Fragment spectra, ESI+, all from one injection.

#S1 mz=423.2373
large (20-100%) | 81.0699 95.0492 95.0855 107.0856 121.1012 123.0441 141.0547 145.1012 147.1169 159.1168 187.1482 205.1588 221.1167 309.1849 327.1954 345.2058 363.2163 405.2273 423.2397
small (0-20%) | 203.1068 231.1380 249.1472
Likely formula C23H34O7 ([M+H]+, ion C23H35O7+). (p = 0.93). Elutes at 274 s.
Peak assignments: m/z 81.0699 C6H9+; m/z 95.0492 C6H7O+; m/z 95.0855 C7H11+; m/z 107.0856 C8H11+; m/z 121.1012 C9H13+; m/z 123.0441 C7H7O2+; m/z 141.0547 C7H9O3+; m/z 145.1012 C11H13+; m/z 147.1169 C11H15+; m/z 159.1168 C12H15+; m/z 187.1482 C14H19+; m/z 203.1068 C13H15O2+; m/z 205.1588 C14H21O+; m/z 221.1167 C13H17O3+; m/z 231.1380 C15H19O2+; m/z 309.1849 C21H25O2+; m/z 327.1954 C21H27O3+; m/z 345.2058 C21H29O4+; m/z 363.2163 C21H31O5+; m/z 405.2273 C23H33O6+; m/z 423.2397 precursor

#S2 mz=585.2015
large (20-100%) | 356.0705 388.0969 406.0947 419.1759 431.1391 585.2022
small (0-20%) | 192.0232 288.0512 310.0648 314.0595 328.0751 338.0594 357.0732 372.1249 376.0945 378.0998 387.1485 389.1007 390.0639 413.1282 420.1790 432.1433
Best formula C26H26F2N8O6 as [M+H]+; not identified further. Elutes at 288 s.

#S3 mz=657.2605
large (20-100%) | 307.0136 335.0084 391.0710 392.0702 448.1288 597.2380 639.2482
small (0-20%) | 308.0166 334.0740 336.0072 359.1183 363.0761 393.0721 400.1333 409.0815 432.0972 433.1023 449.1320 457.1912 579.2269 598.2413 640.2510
Formula only (level 4): C30H34F2N8O7, [M+H]+. Elutes at 305 s.
Peak assignments: m/z 448.1288 C27H18N3O4+; m/z 597.2380 C28H31F2N8O5+; m/z 639.2482 C30H33F2N8O6+

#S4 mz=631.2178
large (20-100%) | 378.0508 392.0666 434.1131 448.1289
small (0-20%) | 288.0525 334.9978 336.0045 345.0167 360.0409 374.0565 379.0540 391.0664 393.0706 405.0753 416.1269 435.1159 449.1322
No annotation. Elutes at 307 s.

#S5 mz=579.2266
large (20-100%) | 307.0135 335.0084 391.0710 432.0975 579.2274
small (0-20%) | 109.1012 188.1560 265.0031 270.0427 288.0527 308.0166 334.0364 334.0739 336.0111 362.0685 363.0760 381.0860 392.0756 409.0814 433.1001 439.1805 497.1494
Level 4: C28H29F2N8O4+. Elutes at 314 s.
Peak assignments: m/z 109.1012 C8H13+; m/z 409.0814 C17H10FN8O4+; m/z 432.0975 C21H13FN6O4+•; m/z 579.2274 precursor

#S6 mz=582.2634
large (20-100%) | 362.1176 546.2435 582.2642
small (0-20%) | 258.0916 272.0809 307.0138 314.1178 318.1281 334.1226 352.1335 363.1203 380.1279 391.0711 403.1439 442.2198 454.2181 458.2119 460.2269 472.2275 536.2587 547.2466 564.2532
Precursor ion composition C29H34F2N7O4+; no structure assigned. Elutes at 319 s.
Peak assignments: m/z 334.1226 C14H14F2N7O+; m/z 472.2275 C23H28F2N7O2+; m/z 546.2435 C29H30F2N7O2+; m/z 564.2532 C29H32F2N7O3+; m/z 582.2642 precursor

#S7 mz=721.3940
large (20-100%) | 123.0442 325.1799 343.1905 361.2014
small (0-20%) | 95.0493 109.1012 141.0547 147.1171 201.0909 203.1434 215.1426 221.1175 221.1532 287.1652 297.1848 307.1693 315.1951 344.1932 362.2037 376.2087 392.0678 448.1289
Ion formula C42H57O10+; adduct and structure open. Class: Prenol lipids. (p = 0.99). Elutes at 320 s.
Peak assignments: m/z 95.0493 C6H7O+; m/z 109.1012 C8H13+; m/z 123.0442 C7H7O2+; m/z 141.0547 C7H9O3+; m/z 147.1171 C11H15+; m/z 201.0909 C13H13O2+; m/z 203.1434 C14H19O+; m/z 215.1426 C15H19O+; m/z 221.1175 C13H17O3+; m/z 221.1532 C14H21O2+; m/z 287.1652 C18H23O3+; m/z 297.1848 C20H25O2+; m/z 307.1693 C21H23O2+; m/z 315.1951 C20H27O3+; m/z 325.1799 C21H25O3+; m/z 343.1905 C21H27O4+; m/z 361.2014 C21H29O5+

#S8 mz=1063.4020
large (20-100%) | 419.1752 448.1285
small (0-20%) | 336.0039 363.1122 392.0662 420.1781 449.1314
No confident match or formula. Elutes at 339 s.

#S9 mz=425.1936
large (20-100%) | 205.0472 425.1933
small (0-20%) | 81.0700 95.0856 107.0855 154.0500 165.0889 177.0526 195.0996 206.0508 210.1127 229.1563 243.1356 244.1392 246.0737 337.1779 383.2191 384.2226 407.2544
Likely formula C23H30O6 ([M+Na]+, ion C23H30NaO6+). (p = 0.97). Elutes at 343 s.
Peak assignments: m/z 205.0472 C9H10NaO4+; m/z 243.1356 C14H20NaO2+; m/z 337.1779 C20H26NaO3+; m/z 425.1933 precursor

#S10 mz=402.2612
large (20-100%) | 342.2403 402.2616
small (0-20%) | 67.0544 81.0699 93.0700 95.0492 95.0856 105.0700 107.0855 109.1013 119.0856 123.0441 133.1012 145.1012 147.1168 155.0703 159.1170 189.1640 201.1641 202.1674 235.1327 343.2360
Ion formula C22H37NNaO4+; adduct and structure open. This ion alone may not settle the call. (p = 0.94). Elutes at 390 s.
Peak assignments: m/z 67.0544 C5H7+; m/z 81.0699 C6H9+; m/z 93.0700 C7H9+; m/z 95.0492 C6H7O+; m/z 95.0856 C7H11+; m/z 105.0700 C8H9+; m/z 107.0855 C8H11+; m/z 109.1013 C8H13+; m/z 119.0856 C9H11+; m/z 123.0441 C7H7O2+; m/z 133.1012 C10H13+; m/z 145.1012 C11H13+; m/z 147.1168 C11H15+; m/z 155.0703 C8H11O3+; m/z 159.1170 C12H15+; m/z 189.1640 C14H21+; m/z 201.1641 C15H21+; m/z 235.1327 C14H19O3+; m/z 342.2403 C20H33NNaO2+; m/z 402.2616 precursor

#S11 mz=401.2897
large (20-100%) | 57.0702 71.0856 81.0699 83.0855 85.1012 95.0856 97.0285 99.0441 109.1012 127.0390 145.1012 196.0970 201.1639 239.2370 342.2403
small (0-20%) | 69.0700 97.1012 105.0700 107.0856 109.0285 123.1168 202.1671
Ion formula C22H41O6+; adduct and structure open. (p = 1.00). Elutes at 398 s.
Peak assignments: m/z 57.0702 C4H9+; m/z 69.0700 C5H9+; m/z 71.0856 C5H11+; m/z 81.0699 C6H9+; m/z 83.0855 C6H11+; m/z 85.1012 C6H13+; m/z 95.0856 C7H11+; m/z 97.0285 C5H5O2+; m/z 97.1012 C7H13+; m/z 99.0441 C5H7O2+; m/z 105.0700 C8H9+; m/z 107.0856 C8H11+; m/z 109.0285 C6H5O2+; m/z 109.1012 C8H13+; m/z 123.1168 C9H15+; m/z 127.0390 C6H7O3+; m/z 145.1012 C11H13+; m/z 201.1639 C15H21+; m/z 239.2370 C16H31O+

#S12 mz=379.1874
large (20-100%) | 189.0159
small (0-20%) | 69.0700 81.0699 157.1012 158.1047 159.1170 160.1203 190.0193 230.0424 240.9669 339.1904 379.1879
Ion formula C22H28NaO4+; adduct and structure open. This ion alone may not settle the call. (p = 0.98). Elutes at 404 s.
Peak assignments: m/z 69.0700 C5H9+; m/z 189.0159 C8H6NaO4+; m/z 379.1879 precursor

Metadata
Source: Alternaria
MS platform: Q Exactive
Study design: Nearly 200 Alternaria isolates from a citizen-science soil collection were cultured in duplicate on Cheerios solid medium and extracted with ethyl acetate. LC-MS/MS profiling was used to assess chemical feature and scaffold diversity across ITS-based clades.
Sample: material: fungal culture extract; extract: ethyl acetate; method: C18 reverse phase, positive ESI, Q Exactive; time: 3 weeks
Project: Chemical and Genetic Fungal Diversity
